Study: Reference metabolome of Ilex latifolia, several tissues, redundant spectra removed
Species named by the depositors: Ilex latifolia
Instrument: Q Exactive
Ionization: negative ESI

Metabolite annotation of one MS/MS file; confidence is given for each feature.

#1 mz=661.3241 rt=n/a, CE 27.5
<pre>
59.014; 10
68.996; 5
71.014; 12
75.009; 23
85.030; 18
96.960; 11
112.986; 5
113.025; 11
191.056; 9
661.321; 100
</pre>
The ion is C35H49O12-.
Assigned peaks: 59.014 C2H3O2-; 71.014 C3H3O2-; 75.009 C2H3O3-; 85.030 C4H5O2-; 113.025 C5H5O3-; 191.056 C7H11O6-; 661.321 C35H49O12- precursor

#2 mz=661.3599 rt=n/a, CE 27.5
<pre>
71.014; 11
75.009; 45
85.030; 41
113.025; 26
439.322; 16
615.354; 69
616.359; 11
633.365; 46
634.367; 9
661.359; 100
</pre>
The ion is C36H53O11-.
Assigned peaks: 71.014 C3H3O2-; 75.009 C2H3O3-; 85.030 C4H5O2-; 113.025 C5H5O3-; 439.322 C29H43O3-; 615.354 C35H51O9- (CH2O2 lost); 633.365 C35H53O10- (CO lost); 661.359 C36H53O11- precursor

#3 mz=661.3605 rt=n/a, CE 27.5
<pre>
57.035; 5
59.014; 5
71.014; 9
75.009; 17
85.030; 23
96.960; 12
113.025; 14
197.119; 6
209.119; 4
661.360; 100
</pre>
The ion is C36H53O11-.
Assigned peaks: 57.035 C3H5O-; 59.014 C2H3O2-; 71.014 C3H3O2-; 75.009 C2H3O3-; 85.030 C4H5O2-; 113.025 C5H5O3-; 197.119 C11H17O3-; 209.119 C12H17O3-; 661.360 C36H53O11- precursor

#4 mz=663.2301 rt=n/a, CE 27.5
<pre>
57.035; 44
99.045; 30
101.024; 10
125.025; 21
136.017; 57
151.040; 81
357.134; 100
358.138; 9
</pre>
C32H39O15-; most likely C32H40O15 as [M-H]-. No structure assigned. Likely class: Lignan glycosides.
Assigned peaks: 57.035 C3H5O-; 99.045 C5H7O2-; 101.024 C4H5O3-; 125.025 C6H5O3-; 136.017 C7H4O3-•; 151.040 C8H7O3-; 357.134 C20H21O6-

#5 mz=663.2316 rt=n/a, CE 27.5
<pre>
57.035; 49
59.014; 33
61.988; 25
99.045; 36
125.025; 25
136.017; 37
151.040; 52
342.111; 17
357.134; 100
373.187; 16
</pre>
The ion is C32H39O15-.
Assigned peaks: 57.035 C3H5O-; 59.014 C2H3O2-; 99.045 C5H7O2-; 125.025 C6H5O3-; 136.017 C7H4O3-•; 151.040 C8H7O3-; 342.111 C19H18O6-•; 357.134 C20H21O6-; 373.187 C18H29O8-

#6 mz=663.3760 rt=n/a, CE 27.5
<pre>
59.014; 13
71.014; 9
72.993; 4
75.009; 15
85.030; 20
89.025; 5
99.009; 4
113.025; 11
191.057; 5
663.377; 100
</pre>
The ion is C36H55O11-.
Assigned peaks: 59.014 C2H3O2-; 71.014 C3H3O2-; 72.993 C2HO3-; 75.009 C2H3O3-; 85.030 C4H5O2-; 89.025 C3H5O3-; 99.009 C4H3O3-; 113.025 C5H5O3-; 191.057 C7H11O6-; 663.377 C36H55O11- precursor

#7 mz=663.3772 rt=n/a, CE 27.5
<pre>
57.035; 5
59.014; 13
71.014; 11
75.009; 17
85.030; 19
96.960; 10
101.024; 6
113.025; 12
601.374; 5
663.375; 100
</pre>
The ion is C36H55O11-.
Assigned peaks: 57.035 C3H5O-; 59.014 C2H3O2-; 71.014 C3H3O2-; 75.009 C2H3O3-; 85.030 C4H5O2-; 101.024 C4H5O3-; 113.025 C5H5O3-; 663.375 C36H55O11- precursor

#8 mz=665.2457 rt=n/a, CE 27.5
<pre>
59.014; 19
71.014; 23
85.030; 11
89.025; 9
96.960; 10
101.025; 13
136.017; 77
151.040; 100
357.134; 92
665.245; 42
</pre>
C32H41O15-; most likely C32H42O15 as [M-H]-. No structure assigned. Likely class: Lignan glycosides.
Assigned peaks: 59.014 C2H3O2-; 71.014 C3H3O2-; 85.030 C4H5O2-; 89.025 C3H5O3-; 101.025 C4H5O3-; 136.017 C7H4O3-•; 151.040 C8H7O3-; 357.134 C20H21O6-; 665.245 C32H41O15- precursor
Structure candidates for C32H42O15 [M-H]-, most likely first: COc1cc(C2OCC3C(c4ccc(OC5OC(C)C(O)C(O)C5OC5OC(CO)C(O)C(O)C5O)c(OC)c4)OCC23)ccc1O (in silico) (0.19); COc1cc(C2OCC3C(c4ccc(OC5OC(CO)C(O)C(O)C5OC5OC(C)C(O)C(O)C5O)c(OC)c4)OCC23)ccc1O (0.06); Versicoside, COc1cc(C2OCC3C(c4ccc(OC5OC(COC6OC(C)C(O)C(O)C6O)C(O)C(O)C5O)c(OC)c4)OCC23)ccc1O (0.04); other (0.71)

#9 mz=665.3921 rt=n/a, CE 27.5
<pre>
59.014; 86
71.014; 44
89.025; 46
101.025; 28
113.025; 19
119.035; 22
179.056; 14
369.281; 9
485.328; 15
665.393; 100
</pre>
C36H57O11-; most likely C36H58O11 as [M-H]-. No structure assigned.
Assigned peaks: 59.014 C2H3O2-; 71.014 C3H3O2-; 89.025 C3H5O3-; 101.025 C4H5O3-; 113.025 C5H5O3-; 119.035 C4H7O4-; 179.056 C6H11O6-; 369.281 C25H37O2-; 485.328 C30H45O5-; 665.393 C36H57O11- precursor

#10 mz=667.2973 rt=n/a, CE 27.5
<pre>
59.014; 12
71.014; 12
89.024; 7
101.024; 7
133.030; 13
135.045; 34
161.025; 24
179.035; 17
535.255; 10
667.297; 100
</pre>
C33H47O14-; most likely C33H48O14 as [M-H]-. No structure assigned.
Assigned peaks: 59.014 C2H3O2-; 71.014 C3H3O2-; 89.024 C3H5O3-; 101.024 C4H5O3-; 133.030 C8H5O2-; 135.045 C8H7O2-; 161.025 C9H5O3-; 179.035 C9H7O4-; 535.255 C28H39O10-; 667.297 C33H47O14- precursor

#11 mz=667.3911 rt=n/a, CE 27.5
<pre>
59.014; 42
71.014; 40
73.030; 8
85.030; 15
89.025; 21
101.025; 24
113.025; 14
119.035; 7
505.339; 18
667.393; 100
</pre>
The ion is C32H59O14-.
Assigned peaks: 59.014 C2H3O2-; 71.014 C3H3O2-; 73.030 C3H5O2-; 85.030 C4H5O2-; 89.025 C3H5O3-; 101.025 C4H5O3-; 113.025 C5H5O3-; 119.035 C4H7O4-; 505.339 C26H49O9-; 667.393 C32H59O14- precursor

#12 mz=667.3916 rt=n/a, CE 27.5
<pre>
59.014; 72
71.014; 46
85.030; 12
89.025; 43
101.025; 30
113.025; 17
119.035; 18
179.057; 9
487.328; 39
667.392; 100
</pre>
The ion is C32H59O14-.
Assigned peaks: 59.014 C2H3O2-; 71.014 C3H3O2-; 85.030 C4H5O2-; 89.025 C3H5O3-; 101.025 C4H5O3-; 113.025 C5H5O3-; 119.035 C4H7O4-; 179.057 C6H11O6-; 487.328 C26H47O8-; 667.392 C32H59O14- precursor

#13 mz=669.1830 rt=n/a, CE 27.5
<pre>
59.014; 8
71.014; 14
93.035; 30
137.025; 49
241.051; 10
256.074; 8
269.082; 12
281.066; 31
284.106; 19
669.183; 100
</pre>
C33H33O15-; most likely C33H34O15 as [M-H]-. No structure assigned.
Assigned peaks: 59.014 C2H3O2-; 71.014 C3H3O2-; 93.035 C6H5O-; 137.025 C7H5O3-; 241.051 C14H9O4-; 256.074 C15H12O4-•; 269.082 C16H13O4-; 281.066 C13H13O7-; 284.106 C17H16O4-•; 669.183 C33H33O15- precursor

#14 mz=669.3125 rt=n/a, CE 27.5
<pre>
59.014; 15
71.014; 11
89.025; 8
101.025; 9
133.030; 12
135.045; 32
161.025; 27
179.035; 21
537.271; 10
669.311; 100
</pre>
The ion is C33H49O14-.
Assigned peaks: 59.014 C2H3O2-; 71.014 C3H3O2-; 89.025 C3H5O3-; 101.025 C4H5O3-; 133.030 C8H5O2-; 135.045 C8H7O2-; 161.025 C9H5O3-; 179.035 C9H7O4-; 537.271 C28H41O10-; 669.311 C33H49O14- precursor

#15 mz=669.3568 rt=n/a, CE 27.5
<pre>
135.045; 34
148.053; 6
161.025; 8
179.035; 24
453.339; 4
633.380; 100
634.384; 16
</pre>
C39H54ClO7-; most likely C39H54O7 as [M+Cl]-. No structure assigned.
Assigned peaks: 135.045 C8H7O2-; 161.025 C9H5O3-; 179.035 C9H7O4-; 453.339 C30H45O3-; 633.380 C39H53O7- (HCl lost)
Structure candidates for C39H54O7 [M+Cl]-, most likely first: Myriceric acid B, CC1(C)CCC2(C(=O)O)CCC3(COC(=O)C=Cc4ccc(O)c(O)c4)C(=CCC4C5(C)CCC(O)C(C)(C)C5CCC43C)C2C1 (0.08); 2-O-caffeoyl maslinic acid, CC1(C)CCC2(C(=O)O)CCC3(C)C(=CCC4C5(C)CC(OC(=O)C=Cc6ccc(O)c(O)c6)C(O)C(C)(C)C5CCC43C)C2C1 (0.04); other (0.88)

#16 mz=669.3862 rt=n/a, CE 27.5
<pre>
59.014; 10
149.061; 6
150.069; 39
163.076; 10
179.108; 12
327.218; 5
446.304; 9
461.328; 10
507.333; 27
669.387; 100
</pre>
The ion is C35H57O12-.
Assigned peaks: 59.014 C2H3O2-; 149.061 C9H9O2-; 150.069 C9H10O2-•; 163.076 C10H11O2-; 179.108 C11H15O2-; 327.218 C18H31O5-; 446.304 C27H42O5-•; 461.328 C28H45O5-; 507.333 C29H47O7-; 669.387 C35H57O12- precursor

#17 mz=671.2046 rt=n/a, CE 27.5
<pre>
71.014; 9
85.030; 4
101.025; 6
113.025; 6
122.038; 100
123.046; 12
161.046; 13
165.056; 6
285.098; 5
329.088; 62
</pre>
Formula only (level 4): ion C26H39O20-; adduct uncertain.
Assigned peaks: 71.014 C3H3O2-; 85.030 C4H5O2-; 101.025 C4H5O3-; 113.025 C5H5O3-; 122.038 C7H6O2-•; 123.046 C7H7O2-; 161.046 C6H9O5-; 165.056 C9H9O3-; 285.098 C13H17O7-; 329.088 C14H17O9-

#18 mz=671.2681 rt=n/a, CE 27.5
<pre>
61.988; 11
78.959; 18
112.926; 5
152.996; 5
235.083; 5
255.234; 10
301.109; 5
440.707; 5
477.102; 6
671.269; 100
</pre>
No confident match or formula.

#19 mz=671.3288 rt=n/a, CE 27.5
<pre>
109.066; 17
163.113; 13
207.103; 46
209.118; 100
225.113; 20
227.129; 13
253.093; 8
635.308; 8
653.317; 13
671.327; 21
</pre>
Ion formula probably C33H51O14-.
Assigned peaks: 109.066 C7H9O-; 163.113 C11H15O-; 207.103 C12H15O3-; 209.118 C12H17O3-; 225.113 C12H17O4-; 227.129 C12H19O4-; 253.093 C9H17O8-; 635.308 C33H47O12- (2 H2O lost); 671.327 C33H51O14- precursor

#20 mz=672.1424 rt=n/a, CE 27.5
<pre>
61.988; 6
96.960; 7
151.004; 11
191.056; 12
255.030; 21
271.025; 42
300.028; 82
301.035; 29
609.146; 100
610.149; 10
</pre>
Unknown.

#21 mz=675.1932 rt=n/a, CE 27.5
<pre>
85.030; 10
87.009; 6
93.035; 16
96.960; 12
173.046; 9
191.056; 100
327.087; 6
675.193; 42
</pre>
C32H35O16-; most likely C32H36O16 as [M-H]-. No structure assigned.
Assigned peaks: 85.030 C4H5O2-; 87.009 C3H3O3-; 93.035 C6H5O-; 173.046 C7H9O5-; 191.056 C7H11O6-; 327.087 C18H15O6-; 675.193 C32H35O16- precursor
Structure candidates for C32H36O16 [M-H]-, most likely first: O=C(OC1CC(O)(C(=O)O)CC(O)C1O)C1C(c2ccc(O)cc2)C(C(=O)OC2CC(O)(C(=O)O)CC(O)C2O)C1c1ccc(O)cc1 (in silico) (0.15); other (0.85)

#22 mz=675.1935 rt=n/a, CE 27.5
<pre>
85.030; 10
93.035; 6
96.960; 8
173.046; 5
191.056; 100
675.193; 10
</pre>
C32H35O16-; most likely C32H36O16 as [M-H]-. No structure assigned.
Assigned peaks: 85.030 C4H5O2-; 93.035 C6H5O-; 173.046 C7H9O5-; 191.056 C7H11O6-; 675.193 C32H35O16- precursor
Structure candidates for C32H36O16 [M-H]-, most likely first: O=C(OC1CC(O)(C(=O)O)CC(O)C1O)C1C(c2ccc(O)cc2)C(C(=O)OC2CC(O)(C(=O)O)CC(O)C2O)C1c1ccc(O)cc1 (in silico) (0.15); other (0.85)

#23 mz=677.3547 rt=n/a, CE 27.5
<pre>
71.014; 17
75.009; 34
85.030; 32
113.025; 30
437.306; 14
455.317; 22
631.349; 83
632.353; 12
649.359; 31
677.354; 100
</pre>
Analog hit: Monoglucuronylglycyrrhetinic acid | CC1(C(=O)O)CCC2(C)CCC3(C)C(=CC(=O)C4C5(C)CCC(OC6OC(C(=O)O)C(O)C(O)C6O)C(C)(C)C5CCC43C)C2C1 | [M+HCOO]- | delta -14.0157 | -CH2. Ion C36H53O12-, neutral C35H52O10. The scaffold is a hypothesis.
Assigned peaks: 71.014 C3H3O2-; 75.009 C2H3O3-; 85.030 C4H5O2-; 113.025 C5H5O3-; 455.317 C29H43O4-; 631.349 C35H51O10- (CH2O2 lost); 677.354 C36H53O12- precursor

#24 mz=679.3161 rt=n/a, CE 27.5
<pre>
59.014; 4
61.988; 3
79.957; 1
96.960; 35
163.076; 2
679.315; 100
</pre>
No annotation.

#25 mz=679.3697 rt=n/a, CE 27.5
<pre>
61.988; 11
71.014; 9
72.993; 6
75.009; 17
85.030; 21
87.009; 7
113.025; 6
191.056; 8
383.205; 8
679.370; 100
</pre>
The ion is C36H55O12-.
Assigned peaks: 71.014 C3H3O2-; 72.993 C2HO3-; 75.009 C2H3O3-; 85.030 C4H5O2-; 87.009 C3H3O3-; 113.025 C5H5O3-; 191.056 C7H11O6-; 679.370 C36H55O12- precursor

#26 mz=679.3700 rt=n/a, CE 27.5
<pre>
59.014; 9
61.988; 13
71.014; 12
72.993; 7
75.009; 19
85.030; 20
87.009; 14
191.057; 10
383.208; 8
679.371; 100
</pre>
The ion is C36H55O12-.
Assigned peaks: 59.014 C2H3O2-; 71.014 C3H3O2-; 72.993 C2HO3-; 75.009 C2H3O3-; 85.030 C4H5O2-; 87.009 C3H3O3-; 191.057 C7H11O6-; 383.208 C20H31O7-; 679.371 C36H55O12- precursor

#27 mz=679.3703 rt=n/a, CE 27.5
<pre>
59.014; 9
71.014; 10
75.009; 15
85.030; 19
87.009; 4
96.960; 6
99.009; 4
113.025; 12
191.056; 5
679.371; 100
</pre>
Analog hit: Monoglucuronylglycyrrhetinic acid | CC1(C(=O)O)CCC2(C)CCC3(C)C(=CC(=O)C4C5(C)CCC(OC6OC(C(=O)O)C(O)C(O)C6O)C(C)(C)C5CCC43C)C2C1 | [M-H]- | delta +34.0055 | +H2O2. Formula C36H56O12, [M-H]-. Treat the relationship as a lead only.
Assigned peaks: 59.014 C2H3O2-; 71.014 C3H3O2-; 75.009 C2H3O3-; 85.030 C4H5O2-; 87.009 C3H3O3-; 99.009 C4H3O3-; 113.025 C5H5O3-; 679.371 C36H55O12- precursor

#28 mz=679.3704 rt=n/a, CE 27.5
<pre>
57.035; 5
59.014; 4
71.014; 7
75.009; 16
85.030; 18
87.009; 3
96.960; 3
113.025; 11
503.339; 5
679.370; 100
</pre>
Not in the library, but it fragments like Olean-12-en-28-oic acid, 3-(beta-D-glucopyranuronosyloxy)-23-hydroxy-, (3beta,5xi,9xi,18xi)- (CC1(C)CCC2(C(=O)O)CCC3(C)C(=CCC4C5(C)CCC(OC6OC(C(=O)O)C(O)C(O)C6O)C(C)(CO)C5CCC43C)C2C1) offset by +31.9898 = +O2. Likely C36H56O12, observed as [M-H]-. Likely change: two more oxygens.
Assigned peaks: 57.035 C3H5O-; 59.014 C2H3O2-; 71.014 C3H3O2-; 75.009 C2H3O3-; 85.030 C4H5O2-; 87.009 C3H3O3-; 113.025 C5H5O3-; 503.339 C30H47O6-; 679.370 C36H55O12- precursor

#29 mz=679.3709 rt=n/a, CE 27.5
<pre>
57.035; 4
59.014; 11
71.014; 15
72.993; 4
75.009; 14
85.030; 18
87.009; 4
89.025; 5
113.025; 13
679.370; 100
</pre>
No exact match. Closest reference: Monoglucuronylglycyrrhetinic acid, CC1(C(=O)O)CCC2(C)CCC3(C)C(=CC(=O)C4C5(C)CCC(OC6OC(C(=O)O)C(O)C(O)C6O)C(C)(C)C5CCC43C)C2C1 ([M-H]- 645.3644), shifted by +34.0055 (+H2O2). That gives C36H56O12 ([M-H]-). The formula is firmer than the structure.
Assigned peaks: 57.035 C3H5O-; 59.014 C2H3O2-; 71.014 C3H3O2-; 72.993 C2HO3-; 75.009 C2H3O3-; 85.030 C4H5O2-; 87.009 C3H3O3-; 89.025 C3H5O3-; 113.025 C5H5O3-; 679.370 C36H55O12- precursor

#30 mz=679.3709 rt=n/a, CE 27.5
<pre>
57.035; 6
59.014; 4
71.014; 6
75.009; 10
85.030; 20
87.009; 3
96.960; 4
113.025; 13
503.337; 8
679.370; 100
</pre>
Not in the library, but it fragments like Olean-12-en-28-oic acid, 3-(beta-D-glucopyranuronosyloxy)-23-hydroxy-, (3beta,5xi,9xi,18xi)- (CC1(C)CCC2(C(=O)O)CCC3(C)C(=CCC4C5(C)CCC(OC6OC(C(=O)O)C(O)C(O)C6O)C(C)(CO)C5CCC43C)C2C1) offset by +31.9898 = +O2. Likely C36H56O12, observed as [M-H]-. Reads as two more oxygens. The formula is firmer than the structure.
Assigned peaks: 57.035 C3H5O-; 59.014 C2H3O2-; 71.014 C3H3O2-; 75.009 C2H3O3-; 85.030 C4H5O2-; 87.009 C3H3O3-; 113.025 C5H5O3-; 503.337 C30H47O6-; 679.370 C36H55O12- precursor

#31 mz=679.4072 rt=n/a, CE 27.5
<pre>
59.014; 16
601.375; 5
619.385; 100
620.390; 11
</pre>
The ion is C37H59O11-.
Assigned peaks: 59.014 C2H3O2-; 601.375 C35H53O8- (C2H6O3 lost); 619.385 C35H55O9- (C2H4O2 lost)

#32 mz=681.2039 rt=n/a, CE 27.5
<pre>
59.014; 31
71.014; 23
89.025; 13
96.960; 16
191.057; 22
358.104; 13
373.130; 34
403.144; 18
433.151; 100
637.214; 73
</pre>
C31H37O17-; most likely C31H38O17 as [M-H]-. No structure assigned.
Assigned peaks: 59.014 C2H3O2-; 71.014 C3H3O2-; 89.025 C3H5O3-; 191.057 C7H11O6-; 373.130 C20H21O7-; 433.151 C22H25O9-; 637.214 C30H37O15- (CO2 lost)

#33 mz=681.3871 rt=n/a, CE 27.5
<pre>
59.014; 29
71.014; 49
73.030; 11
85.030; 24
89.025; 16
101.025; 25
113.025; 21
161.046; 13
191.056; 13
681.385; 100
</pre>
C36H57O12-; most likely C36H58O12 as [M-H]-. No structure assigned.
Assigned peaks: 59.014 C2H3O2-; 71.014 C3H3O2-; 73.030 C3H5O2-; 85.030 C4H5O2-; 89.025 C3H5O3-; 101.025 C4H5O3-; 113.025 C5H5O3-; 161.046 C6H9O5-; 191.056 C7H11O6-; 681.385 C36H57O12- precursor

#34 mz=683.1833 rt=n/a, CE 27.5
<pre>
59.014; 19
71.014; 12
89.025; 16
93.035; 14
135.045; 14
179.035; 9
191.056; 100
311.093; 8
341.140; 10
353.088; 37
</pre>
C30H35O18-; most likely C30H36O18 as [M-H]-. No structure assigned.
Assigned peaks: 59.014 C2H3O2-; 71.014 C3H3O2-; 89.025 C3H5O3-; 93.035 C6H5O-; 135.045 C8H7O2-; 179.035 C9H7O4-; 191.056 C7H11O6-; 311.093 C18H15O5-; 341.140 C20H21O5-; 353.088 C16H17O9-

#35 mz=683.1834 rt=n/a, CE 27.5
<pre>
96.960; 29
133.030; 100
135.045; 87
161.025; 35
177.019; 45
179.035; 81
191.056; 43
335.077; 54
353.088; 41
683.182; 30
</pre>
C30H35O18-; most likely C30H36O18 as [M-H]-. No structure assigned.
Assigned peaks: 133.030 C8H5O2-; 135.045 C8H7O2-; 161.025 C9H5O3-; 177.019 C9H5O4-; 179.035 C9H7O4-; 191.056 C7H11O6-; 335.077 C16H15O8-; 353.088 C16H17O9-; 683.182 C30H35O18- precursor

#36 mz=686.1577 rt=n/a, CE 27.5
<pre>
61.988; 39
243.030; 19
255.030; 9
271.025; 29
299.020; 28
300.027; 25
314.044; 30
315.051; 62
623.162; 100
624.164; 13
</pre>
Unassigned.

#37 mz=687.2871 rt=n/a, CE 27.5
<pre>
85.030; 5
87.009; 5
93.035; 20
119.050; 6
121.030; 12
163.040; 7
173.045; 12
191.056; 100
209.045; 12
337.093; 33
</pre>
Ion formula probably C32H47O16-.
Assigned peaks: 85.030 C4H5O2-; 87.009 C3H3O3-; 93.035 C6H5O-; 119.050 C8H7O-; 121.030 C7H5O2-; 163.040 C9H7O3-; 173.045 C7H9O5-; 191.056 C7H11O6-; 209.045 C10H9O5-; 337.093 C16H17O8-

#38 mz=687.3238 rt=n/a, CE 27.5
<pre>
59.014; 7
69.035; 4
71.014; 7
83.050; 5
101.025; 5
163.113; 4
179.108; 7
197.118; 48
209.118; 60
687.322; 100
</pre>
Ion formula probably C33H51O15-.
Assigned peaks: 59.014 C2H3O2-; 69.035 C4H5O-; 71.014 C3H3O2-; 83.050 C5H7O-; 101.025 C4H5O3-; 163.113 C11H15O-; 179.108 C11H15O2-; 197.118 C11H17O3-; 209.118 C12H17O3-; 687.322 C33H51O15- precursor
